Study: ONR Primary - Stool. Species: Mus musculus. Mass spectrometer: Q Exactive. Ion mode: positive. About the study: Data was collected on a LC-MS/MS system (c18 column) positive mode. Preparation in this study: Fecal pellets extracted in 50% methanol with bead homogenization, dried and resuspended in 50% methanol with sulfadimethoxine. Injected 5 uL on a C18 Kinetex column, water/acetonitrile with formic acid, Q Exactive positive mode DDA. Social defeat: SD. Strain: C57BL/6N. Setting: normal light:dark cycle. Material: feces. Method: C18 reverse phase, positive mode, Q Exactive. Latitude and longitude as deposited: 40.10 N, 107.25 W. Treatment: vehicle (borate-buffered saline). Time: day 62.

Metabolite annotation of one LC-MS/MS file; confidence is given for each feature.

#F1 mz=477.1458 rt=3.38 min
72.0812 18 C4H10N+
86.0967 21 C5H12N+
91.0543 27 C7H7+
99.0555 15 C4H7N2O+
142.0869 16 C7H12NO2+
159.0589 39 C6H11N2OS+
185.1654 17 C10H21N2O+
213.1604 18 C11H21N2O2+
261.1270 34
379.1693 100 C19H27N2O4S+ (H3PO4 lost)
Annotation: C19H30N2O8PS+; most likely C19H29N2O8PS as [M+H]+. No structure assigned. Estimated probability 0.95.
Chance of each structure for C19H29N2O8PS [M+H]+: CC(C)(COP(=O)(O)O)C(O)C(=O)NCCC(=O)NCCSC(=O)Cc1ccccc1 (in silico): 22%; something else: 78%

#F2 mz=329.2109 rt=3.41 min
81.0701 14 C6H9+
95.0857 16 C7H11+
131.0856 15 C10H11+
145.1009 24 C11H13+
157.1021 14 C12H13+
159.1175 28 C12H15+
251.1795 14 C19H23+ (C2H6O3 lost)
253.1949 16 C19H25+ (C2H4O3 lost)
311.2011 47 C21H27O2+ (H2O lost)
329.2115 100 precursor
Annotation: Ion formula C21H29O3+; adduct and structure open. Estimated probability 0.99.

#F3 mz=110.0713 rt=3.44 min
55.0548 3 C4H7+ (CHN3 lost)
56.0500 5 C3H6N+ (C2H2N2 lost)
67.0547 20
72.9374 3
81.0450 3 C4H5N2+ (CH3N lost)
81.0702 6
83.0606 54 C4H7N2+ (HCN lost)
87.0042 9
93.0449 43 C5H5N2+ (NH3 lost)
110.0714 100 precursor
Annotation: Ion formula C5H8N3+; adduct and structure open. Possibly formed in the source. Estimated probability 1.00.

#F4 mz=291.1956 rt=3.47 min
81.0702 22 C6H9+
93.0701 16 C7H9+
119.0856 16 C9H11+
121.0651 16 C8H9O+
135.0807 34 C9H11O+
145.1012 18 C11H13+
149.0965 25 C10H13O+
166.0867 19
273.1844 37 C18H25O2+ (H2O lost)
291.1954 100 precursor
Annotation: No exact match. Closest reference: FA 18:2;O3 ([M+H-2H2O]+ 293.2111), shifted by -2.0157 (-H2). 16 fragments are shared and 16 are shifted. Ion formula C18H27O3+. Treat the relationship as a lead only.

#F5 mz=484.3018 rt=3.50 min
83.0603 3 C4H7N2+
95.0606 10 C5H7N2+
109.1017 2 C8H13+
110.0714 73 C5H8N3+
112.0870 5 C5H10N3+
156.0769 43 C6H10N3O2+
420.2865 9
438.2981 21 C23H40N3O5+ (CH2O2 lost)
466.2907 9 C24H40N3O6+ (H2O lost)
484.3021 100 precursor
Annotation: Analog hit: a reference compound | CCCCCCCCCCCC(=O)NC(Cc1c[nH]cn1)C(=O)O | [M+H]+ | delta +146.0579 | +C6H10O4. (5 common, 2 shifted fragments) That gives C24H41N3O7 ([M+H]+). The link is tentative.

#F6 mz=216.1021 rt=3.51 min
91.0543 89 C7H7+
156.0812 22 C11H10N+ (C2H4O2 lost)
157.1010 8 C12H13+ (CHNO2 lost)
170.0968 12 C12H12N+ (CH2O2 lost)
172.0762 10 C11H10NO+ (C2H4O lost)
173.0836 21 C11H11NO+•
174.0917 13 C11H12NO+ (C2H2O lost)
198.0920 11 C13H12NO+ (H2O lost)
199.1102 8
216.1022 100 precursor
Annotation: Ion formula C13H14NO2+; adduct and structure open. Estimated probability 0.99.

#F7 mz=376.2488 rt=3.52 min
96.0070 5
108.8686 5
115.0757 5 C6H11O2+
126.0823 5
138.0921 5 C8H12NO+
180.1388 7 C11H18NO+
208.1336 100 C12H18NO2+
264.8172 5
330.2423 40 C21H32NO2+ (CH2O2 lost)
376.2503 89 precursor
Annotation: Ion formula C22H34NO4+; adduct and structure open. Estimated probability 0.98.

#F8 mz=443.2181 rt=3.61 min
57.0730 4
145.0284 29 C9H5O2+
166.8219 5
177.0547 100 C10H9O3+
220.7760 6
250.1441 11 C14H20NO3+
267.1704 32 C14H23N2O3+
333.0719 5
Annotation: Ion formula C24H31N2O6+; adduct and structure open. Class: Cinnamic acids and derivatives. Estimated probability 0.95.

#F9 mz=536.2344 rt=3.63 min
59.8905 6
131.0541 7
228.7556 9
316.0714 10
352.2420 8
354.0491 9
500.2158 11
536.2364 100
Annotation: No annotation.

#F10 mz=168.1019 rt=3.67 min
55.9375 4
88.9279 3
95.0605 7
107.0851 5 C8H11+ (CH3NO2 lost)
108.0807 100 C7H10N+ (C2H4O2 lost)
111.1130 4
126.0547 5 C6H8NO2+ (C3H6 lost)
139.9673 4
150.0911 5 C9H12NO+ (H2O lost)
168.1022 22 precursor
Annotation: Ion formula C9H14NO2+; adduct and structure open. Estimated probability 1.00.

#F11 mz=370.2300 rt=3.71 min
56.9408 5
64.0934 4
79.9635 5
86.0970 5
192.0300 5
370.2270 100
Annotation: Unassigned.

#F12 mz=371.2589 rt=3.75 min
81.0701 11 C6H9+
95.0856 13 C7H11+
107.0857 13 C8H11+
131.0856 11 C10H11+
157.1025 11
159.1173 13 C12H15+
211.1483 11 C16H19+
335.2375 12 C24H31O+ (2 H2O lost)
353.2477 58 C24H33O2+ (H2O lost)
371.2608 100 precursor
Annotation: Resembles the [M+H-2H2O]+ spectrum of Muricholic acid (CC(CCC(=O)O)C1CCC2C3C(O)C(O)C4CC(O)CCC4(C)C3CCC12C, m/z 373.2737); the precursor differs by -H2. 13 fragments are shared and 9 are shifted. That gives C24H35O3+. The link is tentative.

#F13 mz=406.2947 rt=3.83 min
81.0700 3 C6H9+
95.0856 3 C7H11+
133.1010 3 C10H13+
157.1013 3 C12H13+
159.1171 3 C12H15+
353.2487 6
370.2762 4
388.2849 40 C24H38NO3+ (H2O lost)
389.2895 4
406.2955 100 precursor
Annotation: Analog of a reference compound (COC(=O)CCC(C)C1CCC2C3CC(=O)C4CC(O)CCC4(C)C3CCC12C); mass difference +0.9952, +N -CH. (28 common, 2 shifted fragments) Formula C24H39NO4, [M+H]+. The scaffold is a hypothesis.

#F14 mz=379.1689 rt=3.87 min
88.0216 21 C3H6NS+
91.0543 37 C7H7+
99.0555 17 C4H7N2O+
132.0479 15 C5H10NOS+
142.0864 23 C7H12NO2+
159.0589 50 C6H11N2OS+
175.0536 10
184.0972 14 C9H14NO3+
261.1257 16
379.1691 100 precursor
Annotation: Ion formula C19H27N2O4S+; adduct and structure open. Estimated probability 0.91.
Chance of each structure for C19H28N2O5S [M+H-H2O]+: CC(C)(CO)C(O)C(=O)NCCC(=O)NCCSC(=O)Cc1ccccc1 (in silico): 13%; something else: 87%

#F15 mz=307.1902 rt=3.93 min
81.0702 12 C6H9+
95.0490 5 C6H7O+
95.0855 12 C7H11+
109.1015 6 C8H13+
123.1168 5 C9H15+
137.0598 100 C8H9O2+
163.0754 53 C10H11O2+
177.0914 31 C11H13O2+
289.1796 54 C18H25O3+ (H2O lost)
307.1890 13 precursor
Annotation: Ion formula C18H27O4+; adduct and structure open. Estimated probability 0.99.

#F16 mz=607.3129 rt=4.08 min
109.0804 2
124.0758 10 C7H10NO+
164.0712 2
180.1021 100 C10H14NO2+
301.1539 3
303.1372 4
303.1699 45 C17H23N2O3+
315.1340 2
464.2215 2
482.2263 2
Annotation: Ion formula C33H43N4O7+; adduct and structure open. Estimated probability 0.90.

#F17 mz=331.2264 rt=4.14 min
107.0855 23 C8H11+
109.1014 22 C8H13+
133.1015 24 C10H13+
135.1170 24 C10H15+
147.1169 31 C11H15+
151.0755 25 C9H11O2+
161.1323 57 C12H17+
175.1485 32 C13H19+
313.2141 44
331.2271 100 precursor
Annotation: Ion formula C21H31O3+; adduct and structure open. Estimated probability 0.99.

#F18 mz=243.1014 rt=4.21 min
105.0699 27 C8H9+
107.0493 60 C7H7O+
123.0442 82 C7H7O2+
133.0650 100 C9H9O+
133.1009 11
173.1331 8
197.1338 7
216.0482 24
225.1637 8
243.1024 7 precursor
Annotation: Ion formula C15H15O3+; adduct and structure open. Estimated probability 1.00.

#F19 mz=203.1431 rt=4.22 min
81.0701 23 C6H9+
93.0700 11 C7H9+
105.0698 15 C8H9+ (C6H10O lost)
119.0856 12 C9H11+ (C5H8O lost)
133.1013 14 C10H13+ (C4H6O lost)
143.0858 28 C11H11+ (C3H8O lost)
157.1017 16 C12H13+ (C2H6O lost)
161.1327 11 C12H17+ (C2H2O lost)
185.1327 80 C14H17+ (H2O lost)
203.1433 100 precursor
Annotation: Level 3: related to the [M+H-2H2O]+ ion of Dihydrojasmonic Acid, CCCCCC1C(=O)CCC1CC(=O)O, with +C2H2 (+26.0157 Da). (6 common, 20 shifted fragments) Ion formula C14H19O+. Most simply C2H2 more (two carbons and a double bond), position undetermined. The link is tentative.

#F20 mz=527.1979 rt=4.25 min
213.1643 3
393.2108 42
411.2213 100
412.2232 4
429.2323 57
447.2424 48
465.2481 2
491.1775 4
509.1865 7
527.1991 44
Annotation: Not annotated.

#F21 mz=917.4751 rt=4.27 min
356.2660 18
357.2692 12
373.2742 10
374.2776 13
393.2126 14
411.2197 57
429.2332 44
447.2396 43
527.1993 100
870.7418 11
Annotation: No annotation.

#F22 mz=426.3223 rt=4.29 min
84.0809 100
95.0855 14 C7H11+
105.0695 10 C8H9+
145.1014 10 C11H13+
159.1174 14 C12H15+
161.1329 14 C12H17+
278.2122 12 C17H28NO2+
279.2148 16
355.2623 67 C24H35O2+ (H9NO3 lost)
373.2747 38 C24H37O3+ (2 H2O + NH3 lost)
Annotation: Ion formula C24H44NO5+; adduct and structure open. Estimated probability 0.95.

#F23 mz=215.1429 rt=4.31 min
105.0701 5 C8H9+
117.0699 3 C9H9+ (C6H10O lost)
131.0856 4 C10H11+ (C5H8O lost)
133.1012 4 C10H13+ (C5H6O lost)
145.1012 11 C11H13+ (C4H6O lost)
159.1167 6 C12H15+ (C3H4O lost)
173.0965 4 C12H13O+ (C3H6 lost)
173.1328 3 C13H17+ (C2H2O lost)
197.1331 4 C15H17+ (H2O lost)
215.1435 100 precursor
Annotation: Ion formula C15H19O+; adduct and structure open. Estimated probability 1.00.

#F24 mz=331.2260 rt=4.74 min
81.0702 14 C6H9+
85.0650 30 C5H9O+
95.0855 10 C7H11+
105.0700 7 C8H9+
157.1007 7 C12H13+
197.1329 9 C15H17+
271.1796 7
281.3239 8
313.2157 15 C21H29O2+ (H2O lost)
331.2266 100 precursor
Annotation: Ion formula C21H31O3+; adduct and structure open. Estimated probability 1.00.

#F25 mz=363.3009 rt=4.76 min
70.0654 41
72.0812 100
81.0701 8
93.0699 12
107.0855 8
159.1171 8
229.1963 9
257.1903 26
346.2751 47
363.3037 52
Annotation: No confident match or formula.

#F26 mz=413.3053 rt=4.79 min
95.0856 47 C7H11+
109.1014 49 C8H13+
119.0854 40 C9H11+
123.0804 37 C8H11O+
133.1013 57 C10H13+
147.1174 44 C11H15+
159.1171 61 C12H15+
229.1595 41 C16H21O+
395.2942 92 C27H39O2+ (H2O lost)
413.3066 100 precursor
Annotation: Ion formula C27H41O3+; adduct and structure open. Estimated probability 1.00.

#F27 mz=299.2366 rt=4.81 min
107.0855 15 C8H11+
133.1012 19 C10H13+
145.1014 22 C11H13+
159.1170 32 C12H15+
161.1331 14 C12H17+
173.1328 18 C13H17+
187.1480 15 C14H19+
199.1478 18 C15H19+
281.2262 56 C21H29+ (H2O lost)
299.2364 100 precursor
Annotation: Ion formula C21H31O+; adduct and structure open. Class: Steroids and steroid derivatives. Estimated probability 1.00.
Chance of each structure for C21H32O2 [M+H-H2O]+: 5beta-pregnan-3,20-dione, CC(=O)C1CCC2C3CCC4CC(=O)CCC4(C)C3CCC12C: 22%; CC(=O)C1CCC2C3CC=C4CCCCC4(C)C3C(O)CC12C: 7%; CC(=O)C1CCC2C3CCC4CC=CCC4(C)C3CC(O)C12C (in silico): 3%; something else: 68%

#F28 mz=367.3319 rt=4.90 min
72.0811 65 C4H10N+
81.0701 11 C6H9+
95.0854 16 C7H11+
113.0963 9
121.1015 8 C9H13+
187.1482 5
332.2957 5
349.2893 14
350.3055 100 C22H40NO2+ (NH3 lost)
367.3348 96 precursor
Annotation: Level 3: related to FA 14:1 amide of putrescine, with +C4H6O (+70.0419 Da). 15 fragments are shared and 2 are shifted. That gives C22H42N2O2 ([M+H]+). The formula is firmer than the structure.

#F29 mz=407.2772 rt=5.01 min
81.0702 31 C6H9+
93.0701 34 C7H9+
95.0857 63 C7H11+
107.0856 35 C8H11+
159.1170 30 C12H15+
335.2375 50 C24H31O+ (H8O4 lost)
343.2634 32 C23H35O2+ (CH2O2 + H2O lost)
353.2485 100 C24H33O2+ (3 H2O lost)
371.2585 26 C24H35O3+ (2 H2O lost)
407.2825 53 precursor
Annotation: Tentative: 3-alpha-7-beta-12-keto (C24H38O5, [M+H]+), C(CC(=O)O)C(C)C1CCC2C3C(O)CC4CC(O)CCC4(C)C3CC(=O)C12C, or a close isomer. Could also be CC(CCC(=O)O)C1CCC2C3C(=O)C(O)C4CC(O)CCC4(C)C3CCC12C.

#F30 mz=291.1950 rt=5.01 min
95.0857 19 C7H11+
107.0857 25 C8H11+
119.0859 16 C9H11+
121.1012 16 C9H13+
161.1328 20 C12H17+
171.1176 17
227.1797 83 C17H23+ (CH2O2 + H2O lost)
245.1897 26 C17H25O+ (CH2O2 lost)
273.1849 100 C18H25O2+ (H2O lost)
291.1952 75 precursor
Annotation: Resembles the [M+H]+ spectrum of Haageanolide (C=C1C(=O)OC2C=C(C)CCC=C(C)C(O)CC12, m/z 249.1485); the precursor differs by +C3H6. 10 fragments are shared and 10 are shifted. That gives C18H26O3 ([M+H]+). The formula is firmer than the structure.
